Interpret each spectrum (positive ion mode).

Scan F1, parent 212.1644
<peak mz="61.0769" i="3"/> <peak mz="67.0549" i="8"/>[C5H7+] <peak mz="69.0706" i="15"/>[C5H9+]
<peak mz="71.0497" i="3"/>[C4H7O+] <peak mz="81.0705" i="12"/>[C6H9+] <peak mz="83.0862" i="21"/>[C6H11+]
<peak mz="88.9531" i="13"/> <peak mz="93.0704" i="9"/>[C7H9+] <peak mz="95.0860" i="4"/>[C7H11+]
<peak mz="96.0811" i="4"/>[C6H10N+] <peak mz="96.8723" i="4"/> <peak mz="97.0653" i="5"/>[C6H9O+]
<peak mz="100.0763" i="7"/>[C5H10NO+] <peak mz="106.9637" i="3"/> <peak mz="107.0860" i="12"/>[C8H11+]
<peak mz="109.1015" i="6"/>[C8H13+] <peak mz="111.0808" i="5"/>[C7H11O+] <peak mz="114.0920" i="5"/>[C6H12NO+ (loss of C6H10O)]
<peak mz="119.0394" i="4"/> <peak mz="121.1013" i="5"/>[C9H13+ (loss of C3H9NO2)] <peak mz="123.1170" i="5"/>[C9H15+ (loss of C3H7NO2)]
<peak mz="125.1320" i="4"/>[C9H17+ (loss of C3H5NO2)] <peak mz="126.9557" i="6"/> <peak mz="128.1069" i="5"/>[C7H14NO+ (loss of C5H8O)]
<peak mz="148.0273" i="4"/> <peak mz="149.1327" i="44"/>[C11H17+ (loss of CH5NO2)] <peak mz="159.1169" i="5"/>[C12H15+ (loss of 2 H2O + NH3)]
<peak mz="166.1592" i="68"/>[C11H20N+ (loss of CH2O2)] <peak mz="167.1431" i="14"/>[C11H19O+ (loss of CH3NO)] <peak mz="184.1697" i="15"/>[C11H22NO+ (loss of CO)]
<peak mz="194.1541" i="5"/>[C12H20NO+ (loss of H2O)] <peak mz="195.0681" i="5"/> <peak mz="212.1646" i="100"/>[C12H22NO2+ precursor]
-> Ion formula C12H22NO2+; adduct and structure open. RT 10.5 min.

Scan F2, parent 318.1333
<peak mz="229.0743" i="4"/> <peak mz="244.0968" i="39"/>[C14H14NO3+ (loss of C3H6O2)] <peak mz="276.1231" i="100"/>[C15H18NO4+ (loss of C2H2O)]
<peak mz="286.1067" i="9"/> <peak mz="288.0866" i="8"/>[C15H14NO5+ (loss of C2H6)] <peak mz="290.1386" i="5"/>[C16H20NO4+ (loss of CO)]
<peak mz="303.1100" i="8"/> <peak mz="318.1336" i="95"/>[C17H20NO5+ precursor]
-> Ion formula probably C17H20NO5+. RT 10.8 min.

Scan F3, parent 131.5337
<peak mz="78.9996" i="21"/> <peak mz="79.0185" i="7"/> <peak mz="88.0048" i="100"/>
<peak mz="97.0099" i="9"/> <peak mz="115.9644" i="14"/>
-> Unknown. RT 10.7 min.

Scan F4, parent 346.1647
<peak mz="119.0859" i="2"/>[C9H11+] <peak mz="282.1125" i="2"/>[C17H16NO3+ (loss of C2H8O2)] <peak mz="287.1156" i="3"/>[C16H17NO4+•]
<peak mz="300.1231" i="8"/>[C17H18NO4+ (loss of C2H6O)] <peak mz="303.1106" i="3"/> <peak mz="304.1178" i="1"/>[C16H18NO5+ (loss of C3H6)]
<peak mz="316.1178" i="11"/>[C17H18NO5+ (loss of C2H6)] <peak mz="331.1412" i="32"/>[C18H21NO5+•] <peak mz="346.1648" i="100"/>[C19H24NO5+ precursor]
-> Ion formula probably C19H24NO5+. RT 10.9 min.

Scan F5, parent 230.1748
<peak mz="81.0706" i="4"/>[C6H9+] <peak mz="83.0862" i="5"/>[C6H11+] <peak mz="149.1327" i="18"/>[C11H17+ (loss of CH7NO3)]
<peak mz="165.9448" i="5"/> <peak mz="166.1591" i="21"/>[C11H20N+ (loss of CH2O2 + H2O)] <peak mz="167.1429" i="7"/>[C11H19O+ (loss of CH5NO2)]
<peak mz="184.1701" i="6"/>[C11H22NO+ (loss of CH2O2)] <peak mz="194.1543" i="6"/>[C12H20NO+ (loss of 2 H2O)] <peak mz="206.9174" i="6"/>
<peak mz="212.1645" i="100"/>[C12H22NO2+ (loss of H2O)]
-> C12H24NO3+; most likely C12H23NO3 as [M+H]+. No structure assigned. Class: Fatty Acyls. RT 10.6 min.
Possible structures for C12H23NO3 [M+H]+ (probability): 12-amino-12-oxododecanoic acid, NC(=O)CCCCCCCCCCC(=O)O (in silico), p=0.21 | something else, p=0.79

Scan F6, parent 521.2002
<peak mz="81.0639" i="2"/> <peak mz="88.9078" i="2"/> <peak mz="215.9471" i="8"/>
<peak mz="271.0425" i="5"/>[C9H12NaO8+] <peak mz="348.6662" i="3"/> <peak mz="417.1901" i="3"/>[C21H30NaO7+]
<peak mz="435.1967" i="7"/> <peak mz="459.1971" i="8"/> <peak mz="477.2092" i="27"/>[C23H34NaO9+ (loss of CO2)]
<peak mz="503.1905" i="21"/>[C24H32NaO10+ (loss of H2O)] <peak mz="521.1996" i="100"/>[C24H34NaO11+ precursor]
-> C24H34NaO11+; most likely C24H34O11 as [M+Na]+. No structure assigned. Class: Prenol lipids. RT 10.4 min.

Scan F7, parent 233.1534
<peak mz="56.9655" i="6"/> <peak mz="69.0705" i="11"/>[C5H9+] <peak mz="97.9917" i="10"/>
<peak mz="121.0649" i="13"/>[C8H9O+] <peak mz="135.0807" i="16"/>[C9H11O+ (loss of C6H10O)] <peak mz="145.1013" i="9"/>[C11H13+ (loss of C4H8O2)]
<peak mz="149.0960" i="9"/>[C10H13O+ (loss of C5H8O)] <peak mz="157.0168" i="5"/> <peak mz="159.0804" i="12"/>[C11H11O+ (loss of C4H10O)]
<peak mz="163.1116" i="12"/>[C11H15O+ (loss of C4H6O)] <peak mz="165.0139" i="12"/> <peak mz="173.0294" i="11"/>
<peak mz="173.0962" i="100"/>[C12H13O+ (loss of C3H8O)] <peak mz="175.1118" i="7"/>[C12H15O+ (loss of C3H6O)] <peak mz="177.0915" i="7"/>[C11H13O2+ (loss of C4H8)]
<peak mz="182.0351" i="10"/> <peak mz="184.0341" i="6"/> <peak mz="186.1038" i="12"/>[C13H14O+•]
<peak mz="187.1116" i="30"/>[C13H15O+ (loss of C2H6O)] <peak mz="189.1271" i="11"/>[C13H17O+ (loss of C2H4O)] <peak mz="191.9413" i="5"/>
<peak mz="194.9411" i="17"/> <peak mz="201.0251" i="12"/> <peak mz="201.0542" i="7"/>
<peak mz="209.9515" i="9"/> <peak mz="210.0595" i="8"/> <peak mz="212.9512" i="6"/>
<peak mz="215.1432" i="52"/>[C15H19O+ (loss of H2O)] <peak mz="227.9622" i="4"/> <peak mz="233.1538" i="84"/>[C15H21O2+ precursor]
-> Ion formula C15H21O2+; adduct and structure open. RT 10.4 min.

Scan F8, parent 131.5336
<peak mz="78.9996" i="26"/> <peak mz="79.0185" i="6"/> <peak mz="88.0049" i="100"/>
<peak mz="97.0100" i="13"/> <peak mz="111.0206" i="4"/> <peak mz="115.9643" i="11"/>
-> No annotation. RT 11.0 min.

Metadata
Organism: Gossypium
Acquired on: Q Exactive
Preparation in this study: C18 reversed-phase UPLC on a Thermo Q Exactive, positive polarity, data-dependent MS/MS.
Sample metadata: material: cotton leaves; method: C18 reversed phase UPLC, positive mode, Q Exactive
Project: Massive Cotton pos gutcontent faeces
